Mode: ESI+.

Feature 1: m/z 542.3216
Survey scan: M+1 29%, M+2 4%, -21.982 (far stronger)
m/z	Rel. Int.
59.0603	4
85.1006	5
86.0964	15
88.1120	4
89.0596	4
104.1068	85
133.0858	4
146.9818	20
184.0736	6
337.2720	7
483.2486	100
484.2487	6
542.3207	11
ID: C26H50NNaO7P+; most likely C26H50NO7P as [M+Na]+. No structure assigned. (p = 0.98). RT 149 s. Energy setting: 30.
Fragment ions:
85.1006: C6H13+
86.0964: C5H12N+
88.1120: C5H14N+
104.1068: C5H14NO+
146.9818: C2H5NaO4P+
483.2486: C23H41NaO7P+ (loss of C3H9N)
542.3207: precursor

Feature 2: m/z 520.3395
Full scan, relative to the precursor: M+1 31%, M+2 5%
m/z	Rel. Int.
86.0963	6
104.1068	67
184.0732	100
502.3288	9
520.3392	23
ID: lysophosphatidylcholine; LPC 18:2; C26H50NO7P; [M+H]+. Double-bond position and branching are not determined. RT 151 s. Energy setting: 30.
Fragment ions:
86.0963: C5H12N+
104.1068: C5H14NO+
184.0732: C5H15NO4P+
502.3288: C26H49NO6P+ (loss of H2O)
520.3392: precursor

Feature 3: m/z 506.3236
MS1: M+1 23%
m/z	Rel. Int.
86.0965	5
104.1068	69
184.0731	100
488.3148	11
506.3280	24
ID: Level 3: LPC 17:2 | C25H48NO7P | [M+H]+. RT 124 s. Energy setting: 30.
Fragment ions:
86.0965: C5H12N+
104.1068: C5H14NO+
184.0731: C5H15NO4P+
506.3280: precursor

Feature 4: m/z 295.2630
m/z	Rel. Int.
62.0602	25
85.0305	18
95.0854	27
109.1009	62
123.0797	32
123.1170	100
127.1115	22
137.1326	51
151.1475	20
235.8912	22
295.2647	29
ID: Composition C19H35O2+; not identified further. (p = 0.99). RT 140 s. Energy setting: 30.
Fragment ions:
95.0854: C7H11+
109.1009: C8H13+
123.0797: C8H11O+
123.1170: C9H15+
127.1115: C8H15O+
137.1326: C10H17+
151.1475: C11H19+
295.2647: precursor

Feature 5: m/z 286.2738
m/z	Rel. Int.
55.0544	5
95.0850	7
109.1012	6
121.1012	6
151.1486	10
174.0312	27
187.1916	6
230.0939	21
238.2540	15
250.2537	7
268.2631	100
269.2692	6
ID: C17H36NO2+; most likely C17H35NO2 as [M+H]+. No structure assigned. (p = 0.98). RT 114 s. Energy setting: 30.
Fragment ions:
55.0544: C4H7+
95.0850: C7H11+
109.1012: C8H13+
121.1012: C9H13+
151.1486: C11H19+
268.2631: C17H34NO+ (loss of H2O)

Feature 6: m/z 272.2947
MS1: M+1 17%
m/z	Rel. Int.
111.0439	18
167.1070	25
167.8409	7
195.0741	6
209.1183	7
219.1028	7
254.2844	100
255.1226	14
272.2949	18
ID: C17H38NO+; most likely C17H37NO as [M+H]+. No structure assigned. (p = 0.97). RT 146 s. Energy setting: 30.
Fragment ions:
254.2844: C17H36N+ (loss of H2O)
272.2949: precursor

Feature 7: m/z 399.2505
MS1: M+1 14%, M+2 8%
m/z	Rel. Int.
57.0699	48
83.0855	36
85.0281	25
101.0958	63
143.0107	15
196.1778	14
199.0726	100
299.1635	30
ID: Tri(butoxyethyl)phosphate, C18H39O7P, [M+H]+, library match (level 2). SMILES CCCCOCCOP(=O)(OCCOCCCC)OCCOCCCC Regioisomers cannot be ruled out by MS2. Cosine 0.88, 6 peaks. RT 127 s. Energy setting: 30.
Fragment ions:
57.0699: C4H9+
83.0855: C6H11+
101.0958: C6H13O+
143.0107: C2H8O5P+
199.0726: C6H16O5P+

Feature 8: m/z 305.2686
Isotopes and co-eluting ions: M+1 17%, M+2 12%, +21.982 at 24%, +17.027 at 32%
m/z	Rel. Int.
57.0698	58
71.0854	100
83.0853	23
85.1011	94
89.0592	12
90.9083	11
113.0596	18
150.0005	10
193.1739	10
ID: C17H37O4+; most likely C17H36O4 as [M+H]+. No structure assigned. (p = 0.98). RT 149 s. Energy setting: 30.
Fragment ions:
57.0698: C4H9+
71.0854: C5H11+
83.0853: C6H11+
85.1011: C6H13+
113.0596: C6H9O2+
Structure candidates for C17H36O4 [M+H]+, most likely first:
2-[2-(2-undecoxyethoxy)ethoxy]ethanol, CCCCCCCCCCCOCCOCCOCCO, p=17%
2-[2-[2-(8-methyldecoxy)ethoxy]ethoxy]ethanol, CCC(C)CCCCCCCOCCOCCOCCO, p=13%
none of these, p=70%

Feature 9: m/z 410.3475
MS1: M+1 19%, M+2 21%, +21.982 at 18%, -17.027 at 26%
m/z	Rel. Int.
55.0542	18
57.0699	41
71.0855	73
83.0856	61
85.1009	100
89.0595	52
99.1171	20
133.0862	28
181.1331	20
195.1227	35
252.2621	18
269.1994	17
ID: C21H48NO6+; most likely C21H44O6 as [M+NH4]+. No structure assigned. (p = 0.96). RT 143 s. Energy setting: 30.
Fragment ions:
55.0542: C4H7+
57.0699: C4H9+
71.0855: C5H11+
83.0856: C6H11+
85.1009: C6H13+
99.1171: C7H15+
195.1227: C8H19O5+
Structure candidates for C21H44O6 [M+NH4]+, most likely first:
CCCCCCCCCCOCC(C)OCCOCCOCCOCCO (in silico), p=9%
CCCCCCCCCCOCCCOCCOCCOCCOCCO (in silico), p=5%
none of these, p=86%

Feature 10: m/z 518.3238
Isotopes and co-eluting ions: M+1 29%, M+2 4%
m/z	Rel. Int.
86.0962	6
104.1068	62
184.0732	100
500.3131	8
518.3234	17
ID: Lipid: LPC 18:3 (C26H48NO7P, [M+H]+). RT 117 s. Energy setting: 30.
Fragment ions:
86.0962: C5H12N+
104.1068: C5H14NO+
184.0732: C5H15NO4P+
500.3131: C26H47NO6P+ (loss of H2O)
518.3234: precursor

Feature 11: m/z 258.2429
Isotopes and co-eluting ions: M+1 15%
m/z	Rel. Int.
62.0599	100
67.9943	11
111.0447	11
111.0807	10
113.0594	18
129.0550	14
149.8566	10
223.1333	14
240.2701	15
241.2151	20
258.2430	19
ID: Lipid: NAE 13:0 (C15H31NO2, [M+H]+). RT 128 s. Energy setting: 30.
Fragment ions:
62.0599: C2H8NO+
111.0807: C7H11O+
113.0594: C6H9O2+
241.2151: C15H29O2+ (loss of NH3)
258.2430: precursor

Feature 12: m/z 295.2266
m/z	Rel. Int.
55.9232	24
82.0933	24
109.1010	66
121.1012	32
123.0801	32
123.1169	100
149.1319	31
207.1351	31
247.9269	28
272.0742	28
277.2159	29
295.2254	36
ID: Composition C18H31O3+; not identified further. (p = 0.90). RT 134 s. Energy setting: 30.
Fragment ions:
109.1010: C8H13+
121.1012: C9H13+
123.0801: C8H11O+
123.1169: C9H15+
149.1319: C11H17+
277.2159: C18H29O2+ (loss of H2O)
295.2254: precursor

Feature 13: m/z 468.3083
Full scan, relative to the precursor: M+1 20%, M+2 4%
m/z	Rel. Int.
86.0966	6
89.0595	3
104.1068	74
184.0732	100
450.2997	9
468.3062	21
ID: [M+H]+ of LPC 14:0, C22H46NO7P (rule-based lipid annotation). RT 123 s. Energy setting: 30.
Fragment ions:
86.0966: C5H12N+
104.1068: C5H14NO+
184.0732: C5H15NO4P+
468.3062: precursor

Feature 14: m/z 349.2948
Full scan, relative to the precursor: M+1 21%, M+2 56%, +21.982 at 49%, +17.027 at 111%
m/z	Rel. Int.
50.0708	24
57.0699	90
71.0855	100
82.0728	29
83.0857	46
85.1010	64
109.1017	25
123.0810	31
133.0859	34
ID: C19H41O5+; most likely C19H40O5 as [M+H]+. No structure assigned. (p = 0.91). RT 149 s. Energy setting: 30.
Fragment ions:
57.0699: C4H9+
71.0855: C5H11+
83.0857: C6H11+
85.1010: C6H13+
109.1017: C8H13+
123.0810: C8H11O+

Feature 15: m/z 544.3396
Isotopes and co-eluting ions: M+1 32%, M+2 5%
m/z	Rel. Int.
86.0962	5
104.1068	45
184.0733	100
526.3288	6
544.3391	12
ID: Fragments are those of a lysophosphatidylcholine. Mass fits LPC 20:4, C28H50NO7P, as [M+H]+. RT 130 s. Energy setting: 30.
Fragment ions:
86.0962: C5H12N+
104.1068: C5H14NO+
184.0733: C5H15NO4P+
526.3288: C28H49NO6P+ (loss of H2O)
544.3391: precursor

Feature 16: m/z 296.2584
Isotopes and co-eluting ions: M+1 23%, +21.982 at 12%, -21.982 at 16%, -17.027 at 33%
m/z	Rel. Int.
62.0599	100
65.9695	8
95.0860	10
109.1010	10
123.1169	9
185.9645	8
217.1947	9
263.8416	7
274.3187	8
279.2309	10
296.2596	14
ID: Lipid: NAE 16:2 (C18H33NO2, [M+H]+). The chain is known only by its carbons and double bonds. RT 146 s. Energy setting: 30.
Fragment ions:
62.0599: C2H8NO+
95.0860: C7H11+
109.1010: C8H13+
123.1169: C9H15+
217.1947: C16H25+ (loss of C2H9NO2)
279.2309: C18H31O2+ (loss of NH3)
296.2596: precursor

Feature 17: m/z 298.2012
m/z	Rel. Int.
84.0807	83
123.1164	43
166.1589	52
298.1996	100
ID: Composition C16H28NO4+; not identified further. (p = 0.99). RT 117 s. Energy setting: 30.
Fragment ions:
84.0807: C5H10N+
123.1164: C9H15+
166.1589: C11H20N+
298.1996: precursor

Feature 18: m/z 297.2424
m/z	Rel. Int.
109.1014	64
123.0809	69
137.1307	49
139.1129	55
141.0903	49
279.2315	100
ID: Composition C18H33O3+; not identified further. (p = 0.97). RT 122 s. Energy setting: 30.
Fragment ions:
109.1014: C8H13+
123.0809: C8H11O+
141.0903: C8H13O2+
279.2315: C18H31O2+ (loss of H2O)

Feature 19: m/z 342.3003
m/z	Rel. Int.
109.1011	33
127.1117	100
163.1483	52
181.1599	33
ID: Composition C20H40NO3+; not identified further. (p = 0.97). RT 114 s. Energy setting: 30.
Fragment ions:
109.1011: C8H13+
127.1117: C8H15O+
163.1483: C12H19+

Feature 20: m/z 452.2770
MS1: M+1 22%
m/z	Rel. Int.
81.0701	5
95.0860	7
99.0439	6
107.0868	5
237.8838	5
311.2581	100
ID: lysophosphatidylethanolamine; LPE 16:1; C21H42NO7P; [M+H]+. The chain is known only by its carbons and double bonds. RT 129 s. Energy setting: 30.
Fragment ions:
81.0701: C6H9+
95.0860: C7H11+
99.0439: C5H7O2+
311.2581: C19H35O3+

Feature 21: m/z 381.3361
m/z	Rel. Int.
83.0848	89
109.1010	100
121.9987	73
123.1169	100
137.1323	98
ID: Composition C24H45O3+; not identified further. (p = 0.94). RT 127 s. Energy setting: 30.
Fragment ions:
83.0848: C6H11+
109.1010: C8H13+
123.1169: C9H15+
137.1323: C10H17+
Structure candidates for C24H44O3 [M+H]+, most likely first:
2-butoxyethyl octadeca-9,12-dienoate, CCCCCC=CCC=CCCCCCCCC(=O)OCCOCCCC, p=18%
none of these, p=82%

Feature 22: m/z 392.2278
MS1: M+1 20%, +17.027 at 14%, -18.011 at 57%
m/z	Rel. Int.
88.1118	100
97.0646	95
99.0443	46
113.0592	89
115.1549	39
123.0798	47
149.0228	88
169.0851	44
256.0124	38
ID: Ion formula probably C18H34NO8+. (p = 0.69). RT 114 s. Energy setting: 30.
Fragment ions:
97.0646: C6H9O+
99.0443: C5H7O2+
113.0592: C6H9O2+
123.0798: C8H11O+
149.0228: C8H5O3+
169.0851: C9H13O3+

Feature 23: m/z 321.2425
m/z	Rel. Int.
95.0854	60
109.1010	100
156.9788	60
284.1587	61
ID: Composition C20H33O3+; not identified further. (p = 0.95). RT 145 s. Energy setting: 30.
Fragment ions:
95.0854: C7H11+
109.1010: C8H13+

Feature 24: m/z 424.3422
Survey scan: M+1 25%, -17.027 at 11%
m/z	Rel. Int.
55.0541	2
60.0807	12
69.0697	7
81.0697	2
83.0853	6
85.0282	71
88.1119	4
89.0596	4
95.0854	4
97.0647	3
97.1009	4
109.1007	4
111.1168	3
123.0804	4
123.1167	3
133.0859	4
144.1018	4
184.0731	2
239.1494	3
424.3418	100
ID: Composition C25H46NO4+; not identified further. Class: Fatty Acyls. (p = 1.00). RT 144 s. Energy setting: 30.
Fragment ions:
60.0807: C3H10N+
69.0697: C5H9+
83.0853: C6H11+
85.0282: C4H5O2+
88.1119: C5H14N+
95.0854: C7H11+
97.0647: C6H9O+
97.1009: C7H13+
109.1007: C8H13+
111.1168: C8H15+
123.0804: C8H11O+
144.1018: C7H14NO2+
424.3418: precursor

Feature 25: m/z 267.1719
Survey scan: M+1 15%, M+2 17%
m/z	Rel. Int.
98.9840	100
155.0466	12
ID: Best structure, with high confidence: Tributyl phosphate, CCCCOP(=O)(OCCCC)OCCCC (C12H27O4P, [M+H]+). (p = 0.90). RT 120 s. Energy setting: 30.
Fragment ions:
98.9840: H4O4P+
155.0466: C4H12O4P+
Structure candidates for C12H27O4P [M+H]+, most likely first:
Tributyl phosphate, CCCCOP(=O)(OCCCC)OCCCC, p=90%
none of these, p=10%

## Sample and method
Instrument: Thermo Orbitrap ID-X Tribrid
Sample metadata: run type: pooled QC; method: positive mode lipidomics, C18; material: Worms; chromatography: Reversed phase; Thermo Accucore Vanquish C18+ UHPLC (100 x 2.1mm, 1.5um)
Study: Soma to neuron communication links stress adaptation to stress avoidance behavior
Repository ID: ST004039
